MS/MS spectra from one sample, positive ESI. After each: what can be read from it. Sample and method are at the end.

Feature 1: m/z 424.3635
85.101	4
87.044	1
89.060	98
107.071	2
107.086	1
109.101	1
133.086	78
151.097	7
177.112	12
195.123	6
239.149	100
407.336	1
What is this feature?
Laureth-5, CCCCCCCCCCCCOCCOCCOCCOCCOCCO or a close isomer (C22H46O6, [M+NH4]+). RT 630 s.
Peaks: m/z 151.097 C6H15O4+ | m/z 195.123 C8H19O5+ | m/z 239.149 C10H23O6+
Ranked candidates for C22H46O6 [M+NH4]+: Laureth-5, CCCCCCCCCCCCOCCOCCOCCOCCOCCO: 0.49 | none of these: 0.51

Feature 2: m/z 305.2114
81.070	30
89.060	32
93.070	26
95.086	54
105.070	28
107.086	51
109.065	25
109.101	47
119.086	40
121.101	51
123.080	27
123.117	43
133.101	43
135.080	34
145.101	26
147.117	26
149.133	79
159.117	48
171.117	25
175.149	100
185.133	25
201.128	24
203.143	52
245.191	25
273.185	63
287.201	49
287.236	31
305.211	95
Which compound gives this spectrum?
C19H29O3+; most likely C19H28O3 as [M+H]+. No structure assigned. RT 625 s.
Peaks: m/z 81.070 C6H9+ | m/z 93.070 C7H9+ | m/z 95.086 C7H11+ | m/z 105.070 C8H9+ | m/z 107.086 C8H11+ | m/z 109.065 C7H9O+ | m/z 109.101 C8H13+ | m/z 119.086 C9H11+ | m/z 123.080 C8H11O+ | m/z 123.117 C9H15+ | m/z 147.117 C11H15+ | m/z 149.133 C11H17+ | m/z 159.117 C12H15+ | m/z 171.117 C13H15+ | m/z 175.149 C13H19+ | m/z 185.133 C14H17+ | m/z 201.128 C14H17O+ | m/z 203.143 C14H19O+ | m/z 245.191 C17H25O+ | m/z 273.185 C18H25O2+ | m/z 287.201 C19H27O2+ | m/z 305.211 C19H29O3+ (precursor)

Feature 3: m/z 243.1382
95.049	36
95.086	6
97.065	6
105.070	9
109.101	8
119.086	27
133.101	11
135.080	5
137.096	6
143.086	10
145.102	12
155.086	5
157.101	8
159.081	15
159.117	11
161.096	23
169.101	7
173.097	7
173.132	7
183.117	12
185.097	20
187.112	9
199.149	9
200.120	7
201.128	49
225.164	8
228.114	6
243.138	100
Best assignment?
Composition C16H19O2+; not identified further. RT 622 s.
Peaks: m/z 95.049 C6H7O+ | m/z 95.086 C7H11+ | m/z 97.065 C6H9O+ | m/z 105.070 C8H9+ | m/z 109.101 C8H13+ | m/z 119.086 C9H11+ | m/z 137.096 C9H13O+ | m/z 143.086 C11H11+ | m/z 155.086 C12H11+ | m/z 157.101 C12H13+ | m/z 159.081 C11H11O+ | m/z 159.117 C12H15+ | m/z 161.096 C11H13O+ | m/z 169.101 C13H13+ | m/z 173.097 C12H13O+ | m/z 173.132 C13H17+ | m/z 183.117 C14H15+ | m/z 185.097 C13H13O+ | m/z 187.112 C13H15O+ | m/z 199.149 C15H19+ | m/z 200.120 C14H16O+• | m/z 201.128 C14H17O+ | m/z 228.114 C15H16O2+• | m/z 243.138 C16H19O2+ (precursor)

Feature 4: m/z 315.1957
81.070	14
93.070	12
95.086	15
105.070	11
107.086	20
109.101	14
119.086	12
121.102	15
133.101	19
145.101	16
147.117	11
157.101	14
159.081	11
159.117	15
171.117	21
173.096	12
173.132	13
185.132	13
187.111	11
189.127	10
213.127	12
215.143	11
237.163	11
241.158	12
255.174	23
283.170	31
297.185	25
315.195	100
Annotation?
Composition C20H27O3+; not identified further. RT 630 s.
Peaks: m/z 81.070 C6H9+ | m/z 93.070 C7H9+ | m/z 95.086 C7H11+ | m/z 105.070 C8H9+ | m/z 107.086 C8H11+ | m/z 109.101 C8H13+ | m/z 119.086 C9H11+ | m/z 147.117 C11H15+ | m/z 157.101 C12H13+ | m/z 159.081 C11H11O+ | m/z 159.117 C12H15+ | m/z 171.117 C13H15+ | m/z 173.096 C12H13O+ | m/z 173.132 C13H17+ | m/z 185.132 C14H17+ | m/z 187.111 C13H15O+ | m/z 189.127 C13H17O+ | m/z 213.127 C15H17O+ | m/z 215.143 C15H19O+ | m/z 255.174 C18H23O+ | m/z 283.170 C19H23O2+ | m/z 297.185 C20H25O2+ | m/z 315.195 C20H27O3+ (precursor)

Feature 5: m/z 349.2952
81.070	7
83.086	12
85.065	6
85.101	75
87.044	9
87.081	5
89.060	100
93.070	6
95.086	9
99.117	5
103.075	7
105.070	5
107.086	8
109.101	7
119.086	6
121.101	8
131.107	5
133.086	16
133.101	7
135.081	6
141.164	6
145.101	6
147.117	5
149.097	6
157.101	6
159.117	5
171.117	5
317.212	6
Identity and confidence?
C19H41O5+; most likely C19H40O5 as [M+H]+. No structure assigned. Class: Organooxygen compounds. RT 628 s.
Peaks: m/z 81.070 C6H9+ | m/z 83.086 C6H11+ | m/z 85.065 C5H9O+ | m/z 85.101 C6H13+ | m/z 87.044 C4H7O2+ | m/z 87.081 C5H11O+ | m/z 93.070 C7H9+ | m/z 95.086 C7H11+ | m/z 99.117 C7H15+ | m/z 103.075 C5H11O2+ | m/z 105.070 C8H9+ | m/z 107.086 C8H11+ | m/z 109.101 C8H13+ | m/z 119.086 C9H11+ | m/z 131.107 C7H15O2+ | m/z 141.164 C10H21+ | m/z 147.117 C11H15+ | m/z 149.097 C10H13O+ | m/z 159.117 C12H15+
Ranked candidates for C19H40O5 [M+H]+: 2-[2-[2-(2-undecoxyethoxy)ethoxy]ethoxy]ethanol, CCCCCCCCCCCOCCOCCOCCOCCO: 0.11 | none of these: 0.89

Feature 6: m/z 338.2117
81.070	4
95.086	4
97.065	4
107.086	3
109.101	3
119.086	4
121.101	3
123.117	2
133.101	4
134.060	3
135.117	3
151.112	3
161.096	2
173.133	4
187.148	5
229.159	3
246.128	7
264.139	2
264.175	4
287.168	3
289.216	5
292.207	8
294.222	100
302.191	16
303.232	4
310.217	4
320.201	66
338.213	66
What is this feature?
Composition C22H28NO2+; not identified further. RT 637 s.
Peaks: m/z 95.086 C7H11+ | m/z 97.065 C6H9O+ | m/z 187.148 C14H19+ | m/z 292.207 C21H26N+ | m/z 294.222 C21H28N+ | m/z 302.191 C22H24N+ | m/z 320.201 C22H26NO+ | m/z 338.213 C22H28NO2+ (precursor)

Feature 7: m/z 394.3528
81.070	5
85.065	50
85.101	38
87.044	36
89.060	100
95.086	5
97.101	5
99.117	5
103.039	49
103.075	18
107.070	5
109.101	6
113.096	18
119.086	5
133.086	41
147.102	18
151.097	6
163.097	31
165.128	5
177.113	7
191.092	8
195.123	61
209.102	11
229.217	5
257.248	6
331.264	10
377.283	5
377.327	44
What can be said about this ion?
C21H48NO5+; most likely C21H44O5 as [M+NH4]+. No structure assigned. Class: Organooxygen compounds. RT 642 s.
Peaks: m/z 81.070 C6H9+ | m/z 85.065 C5H9O+ | m/z 85.101 C6H13+ | m/z 87.044 C4H7O2+ | m/z 95.086 C7H11+ | m/z 97.101 C7H13+ | m/z 99.117 C7H15+ | m/z 103.039 C4H7O3+ | m/z 103.075 C5H11O2+ | m/z 107.070 C4H11O3+ | m/z 109.101 C8H13+ | m/z 113.096 C7H13O+ | m/z 119.086 C9H11+ | m/z 147.102 C7H15O3+ | m/z 151.097 C6H15O4+ | m/z 163.097 C7H15O4+ | m/z 165.128 C11H17O+ | m/z 195.123 C8H19O5+ | m/z 377.327 C21H45O5+
Ranked candidates for C21H44O5 [M+NH4]+: 2-[2-[2-(2-tridecoxyethoxy)ethoxy]ethoxy]ethanol, CCCCCCCCCCCCCOCCOCCOCCOCCO: 0.39 | 2-[2-[2-[2-(11-methyldodecoxy)ethoxy]ethoxy]ethoxy]ethanol, CC(C)CCCCCCCCCCOCCOCCOCCOCCO: 0.11 | CCCCCCCCCC(C)CCOCCOCCOCCOCCO (in silico): 0.03 | none of these: 0.47

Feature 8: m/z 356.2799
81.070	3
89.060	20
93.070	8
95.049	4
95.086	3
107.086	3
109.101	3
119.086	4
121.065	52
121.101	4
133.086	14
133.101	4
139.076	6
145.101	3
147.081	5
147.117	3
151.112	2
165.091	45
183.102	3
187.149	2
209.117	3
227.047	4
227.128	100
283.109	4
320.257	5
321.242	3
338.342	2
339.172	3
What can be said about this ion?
C20H38NO4+; most likely C20H34O4 as [M+NH4]+. No structure assigned. Class: Benzene and substituted derivatives. RT 619 s.
Peaks: m/z 93.070 C7H9+ | m/z 95.049 C6H7O+ | m/z 121.065 C8H9O+ | m/z 139.076 C8H11O2+ | m/z 147.081 C10H11O+ | m/z 165.091 C10H13O2+ | m/z 227.128 C12H19O4+
Ranked candidates for C20H34O4 [M+NH4]+: CC(C)(C)CC(C)(C)c1ccc(OCCOCCOCCO)cc1: 0.49 | none of these: 0.51

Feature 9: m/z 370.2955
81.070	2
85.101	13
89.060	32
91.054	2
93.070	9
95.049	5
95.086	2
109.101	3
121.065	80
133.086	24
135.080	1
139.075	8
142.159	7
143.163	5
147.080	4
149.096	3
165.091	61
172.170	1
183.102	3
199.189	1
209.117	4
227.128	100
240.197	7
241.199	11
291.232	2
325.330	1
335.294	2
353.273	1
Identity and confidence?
Composition C21H40NO4+; not identified further. Class: Phenol ethers. RT 640 s.
Peaks: m/z 85.101 C6H13+ | m/z 93.070 C7H9+ | m/z 95.049 C6H7O+ | m/z 121.065 C8H9O+ | m/z 139.075 C8H11O2+ | m/z 147.080 C10H11O+ | m/z 165.091 C10H13O2+ | m/z 227.128 C12H19O4+ | m/z 240.197 C14H26NO2+

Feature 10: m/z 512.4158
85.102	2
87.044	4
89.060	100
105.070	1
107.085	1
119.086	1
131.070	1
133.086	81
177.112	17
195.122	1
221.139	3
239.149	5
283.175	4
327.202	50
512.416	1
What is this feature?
C26H58NO8+; most likely C26H54O8 as [M+NH4]+. No structure assigned. RT 629 s.
Peaks: m/z 89.060 C4H9O2+ | m/z 177.112 C8H17O4+ | m/z 239.149 C10H23O6+ | m/z 283.175 C12H27O7+ | m/z 327.202 C14H31O8+ | m/z 512.416 C26H58NO8+ (precursor)
Ranked candidates for C26H54O8 [M+NH4]+: Dodecylheptaglycol, CCCCCCCCCCCCOCCOCCOCCOCCOCCOCCOCCO: 0.30 | CCCCCCCCCCC(C)OCCOCCOCCOCCOCCOCCOCCO (in silico): 0.05 | none of these: 0.65

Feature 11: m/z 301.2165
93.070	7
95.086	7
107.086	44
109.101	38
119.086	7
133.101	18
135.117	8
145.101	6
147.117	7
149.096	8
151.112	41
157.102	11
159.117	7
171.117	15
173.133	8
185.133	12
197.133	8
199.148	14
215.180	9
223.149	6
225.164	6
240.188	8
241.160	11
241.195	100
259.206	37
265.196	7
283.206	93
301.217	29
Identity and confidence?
Composition C20H29O2+; not identified further. RT 625 s.
Peaks: m/z 93.070 C7H9+ | m/z 95.086 C7H11+ | m/z 107.086 C8H11+ | m/z 109.101 C8H13+ | m/z 119.086 C9H11+ | m/z 135.117 C10H15+ | m/z 147.117 C11H15+ | m/z 149.096 C10H13O+ | m/z 151.112 C10H15O+ | m/z 157.102 C12H13+ | m/z 159.117 C12H15+ | m/z 171.117 C13H15+ | m/z 173.133 C13H17+ | m/z 185.133 C14H17+ | m/z 197.133 C15H17+ | m/z 199.148 C15H19+ | m/z 215.180 C16H23+ | m/z 223.149 C17H19+ | m/z 225.164 C17H21+ | m/z 241.160 C17H21O+ | m/z 241.195 C18H25+ | m/z 259.206 C18H27O+ | m/z 265.196 C20H25+ | m/z 283.206 C20H27O+ | m/z 301.217 C20H29O2+ (precursor)

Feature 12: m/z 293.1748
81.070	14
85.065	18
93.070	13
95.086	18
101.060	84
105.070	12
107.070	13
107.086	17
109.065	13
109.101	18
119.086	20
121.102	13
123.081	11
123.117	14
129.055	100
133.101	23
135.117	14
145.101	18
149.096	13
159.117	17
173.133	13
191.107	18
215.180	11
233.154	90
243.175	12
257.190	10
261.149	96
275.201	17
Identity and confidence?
C17H25O4+; most likely C17H24O4 as [M+H]+. No structure assigned. RT 633 s.
Peaks: m/z 81.070 C6H9+ | m/z 85.065 C5H9O+ | m/z 93.070 C7H9+ | m/z 95.086 C7H11+ | m/z 101.060 C5H9O2+ | m/z 105.070 C8H9+ | m/z 107.070 C4H11O3+ | m/z 107.086 C8H11+ | m/z 109.065 C7H9O+ | m/z 109.101 C8H13+ | m/z 119.086 C9H11+ | m/z 123.081 C8H11O+ | m/z 123.117 C9H15+ | m/z 129.055 C6H9O3+ | m/z 135.117 C10H15+ | m/z 149.096 C10H13O+ | m/z 159.117 C12H15+ | m/z 173.133 C13H17+ | m/z 191.107 C12H15O2+ | m/z 215.180 C16H23+ | m/z 233.154 C15H21O2+ | m/z 261.149 C16H21O3+
Ranked candidates for C17H24O4 [M+H]+: COC(=O)CCCC(=O)c1cc(C(C)C)c(OC)cc1C: 0.11 | methyl 5-(4-ethoxy-2,3,6-trimethylphenyl)-5-oxopentanoate, CCOc1cc(C)c(C(=O)CCCC(=O)OC)c(C)c1C: 0.06 | none of these: 0.83

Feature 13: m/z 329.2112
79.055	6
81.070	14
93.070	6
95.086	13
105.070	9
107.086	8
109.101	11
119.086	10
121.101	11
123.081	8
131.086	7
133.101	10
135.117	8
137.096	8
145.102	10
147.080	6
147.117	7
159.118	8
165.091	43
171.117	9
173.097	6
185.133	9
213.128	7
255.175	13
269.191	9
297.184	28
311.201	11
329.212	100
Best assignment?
Composition C21H29O3+; not identified further. RT 631 s.
Peaks: m/z 79.055 C6H7+ | m/z 81.070 C6H9+ | m/z 93.070 C7H9+ | m/z 95.086 C7H11+ | m/z 105.070 C8H9+ | m/z 107.086 C8H11+ | m/z 109.101 C8H13+ | m/z 119.086 C9H11+ | m/z 123.081 C8H11O+ | m/z 131.086 C10H11+ | m/z 135.117 C10H15+ | m/z 137.096 C9H13O+ | m/z 147.080 C10H11O+ | m/z 147.117 C11H15+ | m/z 159.118 C12H15+ | m/z 165.091 C10H13O2+ | m/z 171.117 C13H15+ | m/z 173.097 C12H13O+ | m/z 185.133 C14H17+ | m/z 213.128 C15H17O+ | m/z 255.175 C18H23O+ | m/z 269.191 C19H25O+ | m/z 297.184 C20H25O2+ | m/z 311.201 C21H27O2+ | m/z 329.212 C21H29O3+ (precursor)

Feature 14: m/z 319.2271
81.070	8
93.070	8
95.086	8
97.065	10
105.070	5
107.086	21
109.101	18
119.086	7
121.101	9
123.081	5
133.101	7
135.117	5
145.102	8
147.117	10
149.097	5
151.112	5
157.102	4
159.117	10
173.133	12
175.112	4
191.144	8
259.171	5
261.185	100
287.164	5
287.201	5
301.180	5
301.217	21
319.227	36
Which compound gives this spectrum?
Composition C20H31O3+; not identified further. RT 618 s.
Peaks: m/z 81.070 C6H9+ | m/z 93.070 C7H9+ | m/z 95.086 C7H11+ | m/z 97.065 C6H9O+ | m/z 105.070 C8H9+ | m/z 107.086 C8H11+ | m/z 109.101 C8H13+ | m/z 119.086 C9H11+ | m/z 123.081 C8H11O+ | m/z 135.117 C10H15+ | m/z 147.117 C11H15+ | m/z 149.097 C10H13O+ | m/z 151.112 C10H15O+ | m/z 157.102 C12H13+ | m/z 159.117 C12H15+ | m/z 173.133 C13H17+ | m/z 175.112 C12H15O+ | m/z 191.144 C13H19O+ | m/z 261.185 C17H25O2+ | m/z 287.201 C19H27O2+ | m/z 301.217 C20H29O2+ | m/z 319.227 C20H31O3+ (precursor)

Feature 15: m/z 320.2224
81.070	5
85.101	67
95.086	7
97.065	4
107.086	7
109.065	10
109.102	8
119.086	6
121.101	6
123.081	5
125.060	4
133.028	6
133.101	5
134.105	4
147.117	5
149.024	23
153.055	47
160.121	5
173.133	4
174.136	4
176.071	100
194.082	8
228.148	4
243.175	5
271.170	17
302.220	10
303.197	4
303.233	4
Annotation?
Composition C19H30NO3+; not identified further. Class: Benzene and substituted derivatives. RT 624 s.
Peaks: m/z 81.070 C6H9+ | m/z 85.101 C6H13+ | m/z 95.086 C7H11+ | m/z 97.065 C6H9O+ | m/z 107.086 C8H11+ | m/z 109.065 C7H9O+ | m/z 109.102 C8H13+ | m/z 119.086 C9H11+ | m/z 123.081 C8H11O+ | m/z 125.060 C7H9O2+ | m/z 133.028 C8H5O2+ | m/z 147.117 C11H15+ | m/z 149.024 C8H5O3+ | m/z 153.055 C8H9O3+ | m/z 173.133 C13H17+ | m/z 176.071 C10H10NO2+ | m/z 194.082 C10H12NO3+ | m/z 243.175 C17H23O+ | m/z 271.170 C18H23O2+

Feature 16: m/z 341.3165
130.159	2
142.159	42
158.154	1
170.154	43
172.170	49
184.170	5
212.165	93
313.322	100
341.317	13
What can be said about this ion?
C20H41N2O2+; most likely C20H40N2O2 as [M+H]+. No structure assigned. RT 620 s.
Peaks: m/z 142.159 C9H20N+ | m/z 170.154 C10H20NO+ | m/z 172.170 C10H22NO+ | m/z 184.170 C11H22NO+ | m/z 212.165 C12H22NO2+ | m/z 313.322 C19H41N2O+ | m/z 341.317 C20H41N2O2+ (precursor)

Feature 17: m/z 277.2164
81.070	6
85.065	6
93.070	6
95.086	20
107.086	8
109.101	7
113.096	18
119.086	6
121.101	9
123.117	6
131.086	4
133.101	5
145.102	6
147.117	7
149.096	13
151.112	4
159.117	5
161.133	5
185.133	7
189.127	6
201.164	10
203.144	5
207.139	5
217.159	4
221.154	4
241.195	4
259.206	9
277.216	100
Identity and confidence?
Composition C18H29O2+; not identified further. RT 629 s.
Peaks: m/z 81.070 C6H9+ | m/z 85.065 C5H9O+ | m/z 93.070 C7H9+ | m/z 95.086 C7H11+ | m/z 107.086 C8H11+ | m/z 109.101 C8H13+ | m/z 113.096 C7H13O+ | m/z 119.086 C9H11+ | m/z 123.117 C9H15+ | m/z 131.086 C10H11+ | m/z 147.117 C11H15+ | m/z 149.096 C10H13O+ | m/z 151.112 C10H15O+ | m/z 159.117 C12H15+ | m/z 161.133 C12H17+ | m/z 189.127 C13H17O+ | m/z 201.164 C15H21+ | m/z 203.144 C14H19O+ | m/z 207.139 C13H19O2+ | m/z 217.159 C15H21O+ | m/z 221.154 C14H21O2+ | m/z 241.195 C18H25+ | m/z 259.206 C18H27O+ | m/z 277.216 C18H29O2+ (precursor)

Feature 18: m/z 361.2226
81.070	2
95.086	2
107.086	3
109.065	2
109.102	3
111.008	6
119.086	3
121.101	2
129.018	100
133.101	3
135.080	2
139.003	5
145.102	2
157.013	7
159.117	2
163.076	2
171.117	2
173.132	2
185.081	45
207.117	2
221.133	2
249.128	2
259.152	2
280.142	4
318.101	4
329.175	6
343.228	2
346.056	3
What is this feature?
Tributyl citrate, CCCCOC(=O)CC(O)(CC(=O)OCCCC)C(=O)OCCCC or a close isomer (C18H32O7, [M+H]+). Class: Carboxylic acids and derivatives. RT 627 s.
Peaks: m/z 111.008 C5H3O3+ | m/z 129.018 C5H5O4+ | m/z 157.013 C6H5O5+ | m/z 185.081 C9H13O4+
Ranked candidates for C18H32O7 [M+H]+: Tributyl citrate, CCCCOC(=O)CC(O)(CC(=O)OCCCC)C(=O)OCCCC: 0.29 | tris(2-methylpropyl) 2-hydroxypropane-1,2,3-tricarboxylate, CC(C)COC(=O)CC(O)(CC(=O)OCC(C)C)C(=O)OCC(C)C: 0.04 | none of these: 0.67

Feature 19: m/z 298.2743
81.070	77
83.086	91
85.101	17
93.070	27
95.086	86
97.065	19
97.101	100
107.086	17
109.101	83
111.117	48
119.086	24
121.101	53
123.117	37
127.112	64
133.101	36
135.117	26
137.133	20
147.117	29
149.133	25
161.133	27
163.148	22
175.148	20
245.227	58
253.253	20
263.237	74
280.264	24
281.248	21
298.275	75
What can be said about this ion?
Composition C18H36NO2+; not identified further. Class: Fatty Acyls. RT 618 s.
Peaks: m/z 81.070 C6H9+ | m/z 83.086 C6H11+ | m/z 85.101 C6H13+ | m/z 93.070 C7H9+ | m/z 95.086 C7H11+ | m/z 97.065 C6H9O+ | m/z 97.101 C7H13+ | m/z 107.086 C8H11+ | m/z 109.101 C8H13+ | m/z 111.117 C8H15+ | m/z 119.086 C9H11+ | m/z 123.117 C9H15+ | m/z 127.112 C8H15O+ | m/z 135.117 C10H15+ | m/z 137.133 C10H17+ | m/z 147.117 C11H15+ | m/z 149.133 C11H17+ | m/z 161.133 C12H17+ | m/z 163.148 C12H19+ | m/z 245.227 C18H29+ | m/z 253.253 C17H33O+ | m/z 263.237 C18H31O+ | m/z 280.264 C18H34NO+ | m/z 281.248 C18H33O2+ | m/z 298.275 C18H36NO2+ (precursor)

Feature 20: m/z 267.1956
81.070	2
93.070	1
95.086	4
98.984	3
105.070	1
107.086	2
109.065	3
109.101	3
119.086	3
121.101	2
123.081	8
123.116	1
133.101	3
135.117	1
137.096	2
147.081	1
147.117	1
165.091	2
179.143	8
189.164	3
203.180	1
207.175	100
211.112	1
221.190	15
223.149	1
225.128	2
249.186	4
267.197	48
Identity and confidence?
Composition C16H27O3+; not identified further. RT 633 s.
Peaks: m/z 123.081 C8H11O+ | m/z 179.143 C12H19O+ | m/z 207.175 C14H23O+ | m/z 221.190 C15H25O+ | m/z 249.186 C16H25O2+ | m/z 267.197 C16H27O3+ (precursor)

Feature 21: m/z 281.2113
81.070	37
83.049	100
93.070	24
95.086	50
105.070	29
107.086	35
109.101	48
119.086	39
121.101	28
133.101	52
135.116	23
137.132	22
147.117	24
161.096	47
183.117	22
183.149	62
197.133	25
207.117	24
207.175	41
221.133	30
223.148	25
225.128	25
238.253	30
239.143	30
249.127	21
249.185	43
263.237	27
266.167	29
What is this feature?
Composition C17H29O3+; not identified further. RT 639 s.
Peaks: m/z 81.070 C6H9+ | m/z 83.049 C5H7O+ | m/z 93.070 C7H9+ | m/z 95.086 C7H11+ | m/z 105.070 C8H9+ | m/z 107.086 C8H11+ | m/z 109.101 C8H13+ | m/z 119.086 C9H11+ | m/z 135.116 C10H15+ | m/z 137.132 C10H17+ | m/z 147.117 C11H15+ | m/z 183.117 C14H15+ | m/z 197.133 C15H17+ | m/z 207.175 C14H23O+ | m/z 249.185 C16H25O2+

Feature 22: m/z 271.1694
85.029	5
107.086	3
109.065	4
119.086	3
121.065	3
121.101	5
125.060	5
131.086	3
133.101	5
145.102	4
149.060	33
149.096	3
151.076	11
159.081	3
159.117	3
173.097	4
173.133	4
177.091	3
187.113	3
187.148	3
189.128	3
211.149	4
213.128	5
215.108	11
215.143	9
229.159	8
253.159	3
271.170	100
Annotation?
Composition C18H23O2+; not identified further. RT 638 s.
Peaks: m/z 85.029 C4H5O2+ | m/z 107.086 C8H11+ | m/z 109.065 C7H9O+ | m/z 119.086 C9H11+ | m/z 121.065 C8H9O+ | m/z 125.060 C7H9O2+ | m/z 131.086 C10H11+ | m/z 149.060 C9H9O2+ | m/z 149.096 C10H13O+ | m/z 151.076 C9H11O2+ | m/z 159.081 C11H11O+ | m/z 159.117 C12H15+ | m/z 173.097 C12H13O+ | m/z 173.133 C13H17+ | m/z 177.091 C11H13O2+ | m/z 187.113 C13H15O+ | m/z 187.148 C14H19+ | m/z 189.128 C13H17O+ | m/z 211.149 C16H19+ | m/z 213.128 C15H17O+ | m/z 215.108 C14H15O2+ | m/z 215.143 C15H19O+ | m/z 229.159 C16H21O+ | m/z 253.159 C18H21O+ | m/z 271.170 C18H23O2+ (precursor)

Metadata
Source given for the study: Ocean Environmental Samples
Instrument: Q Exactive
Run details: method: Q Exactive
Dataset: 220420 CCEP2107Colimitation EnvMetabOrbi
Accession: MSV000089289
